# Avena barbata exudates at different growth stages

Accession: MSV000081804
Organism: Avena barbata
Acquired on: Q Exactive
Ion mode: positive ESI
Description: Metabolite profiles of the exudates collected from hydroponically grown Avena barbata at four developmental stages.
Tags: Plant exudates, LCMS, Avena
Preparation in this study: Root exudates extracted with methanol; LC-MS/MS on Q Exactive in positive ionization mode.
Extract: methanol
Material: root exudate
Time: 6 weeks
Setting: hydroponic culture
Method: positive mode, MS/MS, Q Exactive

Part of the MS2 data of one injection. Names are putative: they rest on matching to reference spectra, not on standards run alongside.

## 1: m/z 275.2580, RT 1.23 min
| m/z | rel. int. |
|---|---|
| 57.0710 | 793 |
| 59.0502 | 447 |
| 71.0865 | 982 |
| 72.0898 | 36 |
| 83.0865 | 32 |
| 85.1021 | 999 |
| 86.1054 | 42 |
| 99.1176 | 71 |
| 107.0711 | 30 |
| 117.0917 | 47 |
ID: Level 2: C16H34O3 | [M+H]+ | CC(C)(CO)CCCCOCCCCC(C)(C)CO Isomers are not excluded.

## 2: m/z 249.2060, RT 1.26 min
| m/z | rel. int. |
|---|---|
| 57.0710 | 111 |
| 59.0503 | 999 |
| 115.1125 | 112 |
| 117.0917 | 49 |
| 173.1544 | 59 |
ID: Level 2: Tripropylene glycol butyl ether | C13H28O4 | [M+H]+ | CCCCOC(CC)OC(C)COC(O)CC The spectrum does not separate it from CCCCOCCCOCCCOCCCO.

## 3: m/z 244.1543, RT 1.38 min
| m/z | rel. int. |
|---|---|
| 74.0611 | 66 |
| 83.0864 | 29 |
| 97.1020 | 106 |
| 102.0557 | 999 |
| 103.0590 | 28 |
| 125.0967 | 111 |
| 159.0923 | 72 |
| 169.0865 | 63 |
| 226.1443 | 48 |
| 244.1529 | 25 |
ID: Neutral formula C12H21NO4 ([M+H]+); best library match 3-hydroxy-C8-homoserine lactone, SMILES CCCCCC(O)CC(=O)NC1CCOC1=O. Compound class: Organic acids and derivatives / Carboxylic acids and derivatives.

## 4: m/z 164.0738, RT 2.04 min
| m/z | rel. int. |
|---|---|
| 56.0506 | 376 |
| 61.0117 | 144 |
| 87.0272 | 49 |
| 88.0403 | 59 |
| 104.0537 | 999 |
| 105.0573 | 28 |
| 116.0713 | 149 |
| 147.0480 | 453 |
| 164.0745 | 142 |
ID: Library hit: Methionine methyl ester; C6H13NO2S; [M+H]+; COC(=O)C(N)CCSC. Regioisomers cannot be ruled out by MS2. Belongs to Carboxylic acids and derivatives.

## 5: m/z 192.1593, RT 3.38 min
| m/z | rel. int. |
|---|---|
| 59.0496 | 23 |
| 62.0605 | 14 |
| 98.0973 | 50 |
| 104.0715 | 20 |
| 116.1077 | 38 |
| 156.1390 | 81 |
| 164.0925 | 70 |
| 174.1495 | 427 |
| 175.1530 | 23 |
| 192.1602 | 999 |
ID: Level 2: Triisopropanolamine | C9H21NO3 | [M+H]+ | N(CC(C)O)(CC(C)O)CC(C)O

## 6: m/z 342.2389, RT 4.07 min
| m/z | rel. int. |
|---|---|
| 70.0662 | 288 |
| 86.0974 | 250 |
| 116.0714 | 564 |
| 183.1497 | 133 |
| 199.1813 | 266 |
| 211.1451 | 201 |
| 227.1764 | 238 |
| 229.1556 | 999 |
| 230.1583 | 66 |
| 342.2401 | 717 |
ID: Tentative: diprotin A (C17H31N3O4, [M+H]+), CCC(C)C(N)C(=O)N1CCCC1C(=O)NC(C(=O)O)C(C)CC, or a close isomer. Compound class: Organic acids and derivatives > Carboxylic acids and derivatives.

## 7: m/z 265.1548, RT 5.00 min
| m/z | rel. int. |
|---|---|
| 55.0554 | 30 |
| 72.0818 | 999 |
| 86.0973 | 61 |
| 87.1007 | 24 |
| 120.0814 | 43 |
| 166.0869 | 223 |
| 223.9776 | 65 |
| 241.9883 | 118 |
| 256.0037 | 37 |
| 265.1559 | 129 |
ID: Valylphenylalanine, C14H20N2O3, [M+H]+, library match (level 2). SMILES C(N)(C(=O)NC(Cc1ccccc1)C(=O)O)C(C)C Regioisomers cannot be ruled out by MS2. (Carboxylic acids and derivatives)

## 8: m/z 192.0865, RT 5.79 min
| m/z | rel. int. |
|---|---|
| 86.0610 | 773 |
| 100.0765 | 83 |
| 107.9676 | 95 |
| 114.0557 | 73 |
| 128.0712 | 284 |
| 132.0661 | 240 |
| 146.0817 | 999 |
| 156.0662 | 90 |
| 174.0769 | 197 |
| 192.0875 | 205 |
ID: [M+H]+ of C7H13NO5; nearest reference CC(O)CNC(CC(=O)O)C(=O)O, or a close isomer. The isomer CC(CO)NC(CC(=O)O)C(=O)O fits about as well.

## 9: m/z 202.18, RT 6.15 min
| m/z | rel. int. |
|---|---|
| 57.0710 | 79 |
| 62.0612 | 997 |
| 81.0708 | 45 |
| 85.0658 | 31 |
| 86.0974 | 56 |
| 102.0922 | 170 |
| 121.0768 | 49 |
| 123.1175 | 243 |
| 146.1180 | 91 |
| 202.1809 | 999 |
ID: C11H23NO2, [M+H]+: 4-Hydroxy-1-(2-hydroxyethyl)-2,2,6,6-tetramethylpiperidine or an isomer (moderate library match). CC1(C)CC(O)CC(C)(C)N1CCO

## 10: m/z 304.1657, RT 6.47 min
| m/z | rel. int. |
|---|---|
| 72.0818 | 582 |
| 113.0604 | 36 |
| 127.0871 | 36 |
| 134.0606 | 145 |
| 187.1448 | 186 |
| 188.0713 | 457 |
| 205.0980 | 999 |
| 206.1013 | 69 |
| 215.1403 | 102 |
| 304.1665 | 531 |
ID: Tentative: Val-trp (C16H21N3O3, [M+H]+), O=C(NC(Cc1c[nH]c2ccccc12)C(=O)O)C(N)C(C)C, or a close isomer. Belongs to Organic acids and derivatives > Carboxylic acids and derivatives.

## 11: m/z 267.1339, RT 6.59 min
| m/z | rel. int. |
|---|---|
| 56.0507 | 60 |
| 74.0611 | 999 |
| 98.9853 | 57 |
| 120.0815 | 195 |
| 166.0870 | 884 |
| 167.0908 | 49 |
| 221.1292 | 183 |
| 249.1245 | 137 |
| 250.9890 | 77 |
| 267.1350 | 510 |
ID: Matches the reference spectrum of H-Thr-Phe-OH. Formula C13H18N2O4, ion [M+H]+, structure CC(O)C(N)C(=O)NC(Cc1ccccc1)C(=O)O. Belongs to Organic acids and derivatives > Carboxylic acids and derivatives.

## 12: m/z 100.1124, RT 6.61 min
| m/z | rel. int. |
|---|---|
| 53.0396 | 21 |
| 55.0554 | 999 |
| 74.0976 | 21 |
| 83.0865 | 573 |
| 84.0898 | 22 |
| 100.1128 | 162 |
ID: C6H13N, seen as [M+H]+. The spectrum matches Cyclohexylamine, NC1CCCCC1 (MSI level 2). Compound class: Organic nitrogen compounds > Organonitrogen compounds.
